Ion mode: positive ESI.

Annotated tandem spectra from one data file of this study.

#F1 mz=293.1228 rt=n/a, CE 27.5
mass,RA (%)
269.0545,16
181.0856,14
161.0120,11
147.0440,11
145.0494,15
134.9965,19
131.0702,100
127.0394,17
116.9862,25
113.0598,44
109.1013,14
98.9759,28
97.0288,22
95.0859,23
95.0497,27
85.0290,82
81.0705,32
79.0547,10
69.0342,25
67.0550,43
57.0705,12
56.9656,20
C12H21O8+; most likely C12H20O8 as [M+H]+. No structure assigned. (p = 0.93).
Peak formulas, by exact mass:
- 57.0705 C4H9+
- 67.0550 C5H7+
- 69.0342 C4H5O+
- 79.0547 C6H7+
- 81.0705 C6H9+
- 85.0290 C4H5O2+
- 95.0497 C6H7O+ (C6H14O7 lost)
- 95.0859 C7H11+ (C5H10O8 lost)
- 97.0288 C5H5O2+ (C7H16O6 lost)
- 109.1013 C8H13+ (C4H8O8 lost)
- 113.0598 C6H9O2+ (C6H12O6 lost)
- 127.0394 C6H7O3+ (C6H14O5 lost)
- 131.0702 C6H11O3+ (C6H10O5 lost)
- 145.0494 C6H9O4+ (C6H12O4 lost)
- 147.0440 C9H7O2+ (C3H14O6 lost)
- 181.0856 C10H13O3+ (C2H8O5 lost)
Possible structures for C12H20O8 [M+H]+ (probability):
- CC1(C)COC(=O)C1OC1OC(CO)C(O)C(O)C1O (0.20)
- not listed (0.80)

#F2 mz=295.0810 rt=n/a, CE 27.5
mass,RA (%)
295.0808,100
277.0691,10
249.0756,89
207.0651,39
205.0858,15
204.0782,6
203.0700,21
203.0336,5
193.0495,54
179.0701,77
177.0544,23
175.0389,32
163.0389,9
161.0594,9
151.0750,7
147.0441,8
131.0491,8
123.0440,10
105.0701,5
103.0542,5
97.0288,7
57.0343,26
C14H15O7+; most likely C14H14O7 as [M+H]+. No structure assigned. (p = 0.84).
Peak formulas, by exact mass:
- 57.0343 C3H5O+
- 97.0288 C5H5O2+ (C9H10O5 lost)
- 103.0542 C8H7+ (C6H8O7 lost)
- 105.0701 C8H9+ (C6H6O7 lost)
- 123.0440 C7H7O2+ (C7H8O5 lost)
- 131.0491 C9H7O+ (C5H8O6 lost)
- 147.0441 C9H7O2+ (C5H8O5 lost)
- 151.0750 C9H11O2+ (C5H4O5 lost)
- 161.0594 C10H9O2+ (C4H6O5 lost)
- 163.0389 C9H7O3+ (C5H8O4 lost)
- 175.0389 C10H7O3+ (C4H8O4 lost)
- 177.0544 C10H9O3+ (C4H6O4 lost)
- 179.0701 C10H11O3+ (C4H4O4 lost)
- 193.0495 C10H9O4+ (C4H6O3 lost)
- 203.0336 C11H7O4+ (C3H8O3 lost)
- 203.0700 C12H11O3+ (C2H4O4 lost)
- 205.0858 C12H13O3+ (C2H2O4 lost)
- 207.0651 C11H11O4+ (C3H4O3 lost)
- 249.0756 C13H13O5+ (CH2O2 lost)
- 295.0808 C14H15O7+ (precursor)

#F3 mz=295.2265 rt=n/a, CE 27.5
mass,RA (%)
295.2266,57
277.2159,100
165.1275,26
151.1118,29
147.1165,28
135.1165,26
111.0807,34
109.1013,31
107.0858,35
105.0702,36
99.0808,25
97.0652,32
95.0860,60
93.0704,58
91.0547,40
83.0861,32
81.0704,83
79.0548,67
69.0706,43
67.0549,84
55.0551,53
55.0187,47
The ion is C18H31O3+. (p = 1.00).
Peak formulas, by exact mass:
- 55.0187 C3H3O+
- 55.0551 C4H7+
- 67.0549 C5H7+
- 69.0706 C5H9+
- 79.0548 C6H7+
- 81.0704 C6H9+
- 83.0861 C6H11+
- 91.0547 C7H7+
- 93.0704 C7H9+
- 95.0860 C7H11+
- 97.0652 C6H9O+ (C12H22O2 lost)
- 99.0808 C6H11O+ (C12H20O2 lost)
- 105.0702 C8H9+ (C10H22O3 lost)
- 107.0858 C8H11+ (C10H20O3 lost)
- 109.1013 C8H13+ (C10H18O3 lost)
- 111.0807 C7H11O+ (C11H20O2 lost)
- 135.1165 C10H15+ (C8H16O3 lost)
- 147.1165 C11H15+ (C7H16O3 lost)
- 151.1118 C10H15O+ (C8H16O2 lost)
- 165.1275 C11H17O+ (C7H14O2 lost)
- 277.2159 C18H29O2+ (H2O lost)
- 295.2266 C18H31O3+ (precursor)

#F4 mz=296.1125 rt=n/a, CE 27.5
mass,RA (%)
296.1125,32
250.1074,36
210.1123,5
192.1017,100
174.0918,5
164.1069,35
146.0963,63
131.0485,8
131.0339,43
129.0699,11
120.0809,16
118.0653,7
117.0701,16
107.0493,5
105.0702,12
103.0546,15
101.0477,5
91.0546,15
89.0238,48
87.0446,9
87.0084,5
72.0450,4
C14H18NO6+; most likely C14H17NO6 as [M+H]+. No structure assigned. Class: Carboxylic acids and derivatives. (p = 1.00).
Peak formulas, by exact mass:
- 72.0450 C3H6NO+
- 87.0084 C3H3O3+
- 87.0446 C4H7O2+
- 89.0238 C3H5O3+
- 91.0546 C7H7+
- 103.0546 C8H7+ (C6H11NO6 lost)
- 105.0702 C8H9+ (C6H9NO6 lost)
- 107.0493 C7H7O+ (C7H11NO5 lost)
- 117.0701 C9H9+ (C5H9NO6 lost)
- 118.0653 C8H8N+ (C6H10O6 lost)
- 120.0809 C8H10N+ (C6H8O6 lost)
- 129.0699 C10H9+ (C4H9NO6 lost)
- 131.0339 C5H7O4+ (C9H11NO2 lost)
- 131.0485 C9H7O+ (C5H11NO5 lost)
- 146.0963 C10H12N+ (C4H6O6 lost)
- 164.1069 C10H14NO+ (C4H4O5 lost)
- 174.0918 C11H12NO+ (C3H6O5 lost)
- 192.1017 C11H14NO2+ (C3H4O4 lost)
- 210.1123 C11H16NO3+ (C3H2O3 lost)
- 250.1074 C13H16NO4+ (CH2O2 lost)
- 296.1125 C14H18NO6+ (precursor)

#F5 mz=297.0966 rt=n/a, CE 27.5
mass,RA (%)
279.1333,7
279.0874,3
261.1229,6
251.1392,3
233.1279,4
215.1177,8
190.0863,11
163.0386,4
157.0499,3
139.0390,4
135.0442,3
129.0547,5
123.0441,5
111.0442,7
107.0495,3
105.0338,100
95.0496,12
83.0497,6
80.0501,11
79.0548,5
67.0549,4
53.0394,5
C14H17O7+; most likely C14H16O7 as [M+H]+. No structure assigned. (p = 0.93).
Peak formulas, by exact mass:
- 53.0394 C4H5+
- 79.0548 C6H7+
- 83.0497 C5H7O+
- 95.0496 C6H7O+
- 105.0338 C7H5O+ (C7H12O6 lost)
- 111.0442 C6H7O2+ (C8H10O5 lost)
- 123.0441 C7H7O2+ (C7H10O5 lost)
- 129.0547 C6H9O3+ (C8H8O4 lost)
- 139.0390 C7H7O3+ (C7H10O4 lost)
Possible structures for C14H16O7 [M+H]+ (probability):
- 3-benzoyloxy-1,4,5-trihydroxycyclohexane-1-carboxylic acid, O=C(OC1CC(O)(C(=O)O)CC(O)C1O)c1ccccc1 (in silico) (0.10)
- (1,2,3,4-tetrahydroxy-5-oxocyclohexyl)methyl benzoate, O=C(OCC1(O)CC(=O)C(O)C(O)C1O)c1ccccc1 (0.04)
- not listed (0.86)
